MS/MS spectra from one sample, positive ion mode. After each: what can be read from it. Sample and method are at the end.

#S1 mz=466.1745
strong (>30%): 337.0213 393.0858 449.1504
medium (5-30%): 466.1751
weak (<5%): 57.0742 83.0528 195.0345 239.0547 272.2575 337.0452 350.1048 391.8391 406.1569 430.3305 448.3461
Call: C21H21FN9O3+ fits the precursor and fragments; [M+H]+ of C21H20FN9O3. Structure not assigned. tR 53 s.
Peaks: 466.1751 precursor; 449.1504 C21H18FN8O3+; 393.0858 C17H10FN8O3+

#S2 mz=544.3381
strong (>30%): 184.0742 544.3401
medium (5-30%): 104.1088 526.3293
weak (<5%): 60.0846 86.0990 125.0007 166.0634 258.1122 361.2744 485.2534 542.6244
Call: Likely formula C28H50NO7P ([M+H]+, ion C28H51NO7P+). tR 78 s.
Peaks: 544.3401 precursor; 526.3293 C28H49NO6P+; 184.0742 C5H15NO4P+; 125.0007 C2H6O4P+

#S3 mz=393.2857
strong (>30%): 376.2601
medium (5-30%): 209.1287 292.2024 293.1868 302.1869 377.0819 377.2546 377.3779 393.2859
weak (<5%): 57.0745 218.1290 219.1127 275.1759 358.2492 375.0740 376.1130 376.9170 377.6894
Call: Ion formula C21H37N4O3+; adduct and structure open. Class: Benzene and substituted derivatives. tR 33 s.
Peaks: 393.2859 precursor; 377.2546 C20H33N4O3+; 376.2601 C21H34N3O3+; 302.1869 C19H26O3+•; 293.1868 C16H25N2O3+; 292.2024 C16H26N3O2+; 275.1759 C16H23N2O2+; 209.1287 C11H17N2O2+

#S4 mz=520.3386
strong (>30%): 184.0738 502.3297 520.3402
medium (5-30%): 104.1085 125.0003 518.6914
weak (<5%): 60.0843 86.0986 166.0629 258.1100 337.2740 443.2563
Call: Level 3: LPC 18:2 | C26H50NO7P | [M+H]+. The chain is known only by its carbons and double bonds. tR 80 s.
Peaks: 520.3402 precursor; 502.3297 C26H49NO6P+; 337.2740 C21H37O3+; 258.1100 C8H21NO6P+; 184.0738 C5H15NO4P+; 125.0003 C2H6O4P+

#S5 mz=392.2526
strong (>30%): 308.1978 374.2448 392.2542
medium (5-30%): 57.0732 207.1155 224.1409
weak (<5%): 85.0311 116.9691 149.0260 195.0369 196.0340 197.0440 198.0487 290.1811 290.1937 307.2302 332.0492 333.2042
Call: Likely formula C21H33N3O4 ([M+H]+, ion C21H34N3O4+). tR 48 s.
Candidates for C21H33N3O4 [M+H]+, with the chance of each: CC(C)(C)C(=O)Nc1cc(NC(=O)C(C)(C)C)c(O)c(NC(=O)C(C)(C)C)c1 (in silico): 4%; CC(C)CC(=O)Nc1cc(NC(=O)CC(C)C)c(O)c(NC(=O)CC(C)C)c1 (in silico): 4%; CCCCC(=O)Nc1cc(NC(=O)CCCC)c(O)c(NC(=O)CCCC)c1 (in silico): 3%; none of these: 89%
Peaks: 392.2542 precursor; 374.2448 C21H32N3O3+; 308.1978 C16H26N3O3+

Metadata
Species named by the depositors: Homo sapiens/Rattus norvegicus
Study design: Plasma from obese breast cancer survivors in a clinical weight loss study (low carbohydrate or low fat diet) was profiled by LC-MS, alongside rat plasma and mammary fat pad tissue from a parallel weight loss model.
This injection: method: QTOF positive mode
Data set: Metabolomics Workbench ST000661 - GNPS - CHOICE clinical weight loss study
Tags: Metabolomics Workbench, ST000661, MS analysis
